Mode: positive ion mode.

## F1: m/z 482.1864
strong (>30%): 85.0285 [C4H5O2+] 87.0440 [C4H7O2+] 97.0283 [C5H5O2+] 115.0390 [C5H7O3+] 121.0648 133.0494 [C5H9O4+] 145.0648 [C10H9O+] 177.0391 [C6H9O6+]
medium (5-30%): 69.0337 [C4H5O+] 137.0597 140.0680 141.0185 [C6H5O4+] 150.0764 [C5H12NO4+] 159.0286 [C6H7O5+] 163.0755 [C10H11O2+] 165.0548 173.0595 217.0858 [C13H13O3+]
Annotation: Level 3: related to the [M+NH4]+ ion of Darendoside A, OCC1OC(OCCc2ccc(O)cc2)C(OC2OCC(O)(CO)C2O)C(O)C1O, with +O2 (+31.9898 Da). Formula C19H28O13, [M+NH4]+. Probably two more oxygens; the site is not known. The formula is firmer than the structure. tR 1.5 min.

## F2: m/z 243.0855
strong (>30%): 95.0490 [C6H7O+] 111.0438 [C6H7O2+] 121.0285 [C7H5O2+] 123.0441 [C7H7O2+] 125.0231 [C6H5O3+] 125.0597 [C7H9O2+] 139.0389 [C7H7O3+] 149.0596 [C9H9O2+ (C2H6O4 lost)] 151.0388 [C8H7O3+ (C3H8O3 lost)] 155.0701 [C8H11O3+ (C3H4O3 lost)] 165.0546 [C9H9O3+ (C2H6O3 lost)] 169.0496 [C8H9O4+ (C3H6O2 lost)] 181.0493 [C9H9O4+ (C2H6O2 lost)] 183.0653 [C9H11O4+ (C2H4O2 lost)] 193.0505 211.0597 [C10H11O5+ (CH4O lost)] 225.0760 [C11H13O5+ (H2O lost)]
medium (5-30%): 243.0842 [C11H15O6+ precursor]
Annotation: The ion is C11H15O6+. Confidence 1.00. tR 1.5 min.

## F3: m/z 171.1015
strong (>30%): 81.0700 [C6H9+ (C3H6O3 lost)] 85.0648 [C5H9O+ (C4H6O2 lost)] 111.0804 [C7H11O+ (C2H4O2 lost)] 127.0753 [C7H11O2+ (C2H4O lost)] 148.9769
medium (5-30%): 72.0446 79.0544 [C6H7+ (C3H8O3 lost)] 83.0492 [C5H7O+ (C4H8O2 lost)] 89.0709 93.0699 [C7H9+ (C2H6O3 lost)] 107.0855 [C8H11+ (CH2O2 + H2O lost)] 109.0648 [C7H9O+ (C2H6O2 lost)] 111.0440 [C6H7O2+ (C3H8O lost)] 125.0961 [C8H13O+ (CH2O2 lost)] 130.9663 139.0391 153.0910 [C9H13O2+ (H2O lost)] 171.1017 [C9H15O3+ precursor]
Annotation: The ion is C9H15O3+. Confidence 1.00. tR 1.6 min.

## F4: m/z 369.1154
strong (>30%): 193.0835 [C9H14NaO3+] 369.1155 [C15H22NaO9+ precursor]
medium (5-30%): 123.0053 [C4H4NaO3+] 165.0547 [C9H9O3+] 194.0868 325.1254 [C14H22NaO7+ (CO2 lost)]
weak (<5%): 172.0344 176.0807 235.0936 265.1043 [C12H18NaO5+] 307.1144 326.1289 351.1064
Annotation: Ion C15H22NaO9+, likely [M+Na]+ of C15H22O9; structure open. Confidence 0.91. tR 1.6 min.

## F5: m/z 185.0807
strong (>30%): 93.0699 [C7H9+ (C2H4O4 lost)] 95.0855 [C7H11+ (C2H2O4 lost)] 97.0648 [C6H9O+ (C3H4O3 lost)] 107.0491 [C7H7O+ (C2H6O3 lost)] 121.0647 123.0439 [C7H7O2+ (C2H6O2 lost)] 125.0596 [C7H9O2+ (C2H4O2 lost)] 139.0752 [C8H11O2+ (CH2O2 lost)] 167.0702 [C9H11O3+ (H2O lost)] 185.0807 [C9H13O4+ precursor]
medium (5-30%): 67.0545 [C5H7+] 79.0544 [C6H7+] 81.0700 [C6H9+] 84.9598 95.0491 [C6H7O+ (C3H6O3 lost)] 96.0888 111.0804 [C7H11O+ (C2H2O3 lost)] 149.0597 [C9H9O2+ (2 H2O lost)]
Annotation: The ion is C9H13O4+. Confidence 1.00. tR 1.6 min.

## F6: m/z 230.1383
strong (>30%): 167.0703 [C9H11O3+ (C2H9NO lost)] 169.0862 [C9H13O3+ (C2H7NO lost)]
medium (5-30%): 81.0699 [C6H9+] 93.0698 [C7H9+] 95.0491 [C6H7O+] 95.0853 [C7H11+] 97.0284 [C5H5O2+] 109.0647 [C7H9O+] 121.0647 137.0596 139.0752 [C8H11O2+ (C3H9NO2 lost)] 147.0806 [C10H11O+ (CH9NO3 lost)] 151.0750 [C9H11O2+ (C2H9NO2 lost)] 155.0704 [C8H11O3+ (C3H9NO lost)] 165.0912 [C10H13O2+ (CH7NO2 lost)] 168.0739 193.0856 211.0965
Annotation: Ion C11H20NO4+, likely [M+NH4]+ of C11H16O4; structure open. Confidence 0.98. tR 1.6 min.

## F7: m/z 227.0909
strong (>30%): 121.0647 135.0438 [C8H7O2+ (C3H8O3 lost)] 149.0597 [C9H9O2+ (C2H6O3 lost)] 153.0546 [C8H9O3+ (C3H6O2 lost)] 167.0702 [C9H11O3+ (C2H4O2 lost)] 177.0546 [C10H9O3+ (CH6O2 lost)] 195.0649 [C10H11O4+ (CH4O lost)] 209.0806 [C11H13O4+ (H2O lost)]
medium (5-30%): 79.0543 [C6H7+] 93.0699 [C7H9+] 95.0491 [C6H7O+] 107.0491 [C7H7O+] 123.0442 [C7H7O2+] 137.0596 168.0735 178.0576 209.0451 227.0910 [C11H15O5+ precursor]
Annotation: The ion is C11H15O5+. Confidence 1.00. tR 1.6 min.

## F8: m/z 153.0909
strong (>30%): 81.0700 [C6H9+ (C3H4O2 lost)] 93.0699 [C7H9+ (C2H4O2 lost)] 107.0855 [C8H11+ (CH2O2 lost)] 109.0648 [C7H9O+ (C2H4O lost)] 111.0804 [C7H11O+ (C2H2O lost)] 153.0910 [C9H13O2+ precursor]
medium (5-30%): 55.0547 [C4H7+ (C5H6O2 lost)] 67.0546 [C5H7+ (C4H6O2 lost)] 69.0338 [C4H5O+ (C5H8O lost)] 79.0544 [C6H7+ (C3H6O2 lost)] 82.0733 83.0492 [C5H7O+ (C4H6O lost)] 91.0542 [C7H7+ (C2H6O2 lost)] 95.0491 [C6H7O+ (C3H6O lost)] 107.0491 [C7H7O+ (C2H6O lost)] 111.0441 [C6H7O2+ (C3H6 lost)] 125.0597 [C7H9O2+ (C2H4 lost)] 135.0804 [C9H11O+ (H2O lost)]
Annotation: The ion is C9H13O2+. Confidence 1.00. tR 1.7 min.

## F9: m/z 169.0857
strong (>30%): 95.0854 [C7H11+ (C2H2O3 lost)] 109.0283 [C6H5O2+ (C3H8O lost)] 109.0647 [C7H9O+ (C2H4O2 lost)] 123.0803 [C8H11O+ (CH2O2 lost)] 141.0544 [C7H9O3+ (C2H4 lost)] 151.0752 [C9H11O2+ (H2O lost)] 169.0857 [C9H13O3+ precursor]
medium (5-30%): 67.0545 [C5H7+] 79.0543 [C6H7+ (C3H6O3 lost)] 81.0335 [C5H5O+ (C4H8O2 lost)] 81.0699 [C6H9+ (C3H4O3 lost)] 93.0698 [C7H9+ (C2H4O3 lost)] 96.0887 105.0698 [C8H9+ (CH2O2 + H2O lost)] 126.0310 [C6H6O3+•] 133.0646 [C9H9O+ (2 H2O lost)] 142.0578 152.0786
Annotation: The ion is C9H13O3+. Confidence 1.00. tR 1.7 min.

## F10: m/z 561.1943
strong (>30%): 395.1315 561.1934 [C26H34NaO12+ precursor]
medium (5-30%): 137.0595 140.0680 399.1409 [C20H24NaO7+]
weak (<5%): 50.9146 75.0178 83.0501 85.0285 [C4H5O2+] 161.0595 [C10H9O2+] 165.0553 [C9H9O3+] 182.8890 189.0520 [C9H10NaO3+] 232.0702 233.0799 [C13H13O4+] 259.0499 396.1358
Annotation: Ion C26H34NaO12+, likely [M+Na]+ of C26H34O12; structure open. Confidence 0.97. tR 1.7 min.

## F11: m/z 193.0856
strong (>30%): 105.0699 [C8H9+ (C3H4O3 lost)] 133.0647 [C9H9O+ (C2H4O2 lost)] 161.0597 [C10H9O2+ (CH4O lost)]
medium (5-30%): 115.0542 [C9H7+ (C2H6O3 lost)] 134.0680 162.0630 193.0857 [C11H13O3+ precursor]
weak (<5%): 103.0541 106.0732 143.0604
Annotation: The ion is C11H13O3+. Class: Phenols. Confidence 1.00. tR 1.8 min.

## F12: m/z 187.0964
strong (>30%): 55.0547 [C4H7+] 81.0700 [C6H9+] 95.0855 [C7H11+ (C2H4O4 lost)] 97.0648 [C6H9O+ (C3H6O3 lost)] 105.0698 [C8H9+ (CH6O4 lost)] 111.0804 [C7H11O+ (C2H4O3 lost)] 123.0804 [C8H11O+ (CH2O2 + H2O lost)] 141.0909 [C8H13O2+ (CH2O2 lost)] 153.0910 169.0859 [C9H13O3+ (H2O lost)] 187.0964 [C9H15O4+ precursor]
medium (5-30%): 69.0702 [C5H9+] 97.1012 [C7H13+ (C2H2O4 lost)] 99.0804 [C6H11O+ (C3H4O3 lost)] 107.0856 [C8H11+ (CH4O4 lost)] 109.0648 [C7H9O+ (C2H6O3 lost)] 151.0753 [C9H11O2+ (2 H2O lost)] 171.1016
Annotation: Ion C9H15O4+, likely [M+H]+ of C9H14O4; structure open. Confidence 0.85. tR 1.8 min.

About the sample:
Species: Mus musculus
MS platform: Q Exactive
Study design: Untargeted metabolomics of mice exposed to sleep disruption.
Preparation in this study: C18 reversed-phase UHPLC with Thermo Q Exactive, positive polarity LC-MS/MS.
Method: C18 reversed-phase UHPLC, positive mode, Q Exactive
Strain: C57BL/6N
Treatment: sleep disruption (group not specified)
Title: ONR MouseStudy
Keywords: Sleep disruption
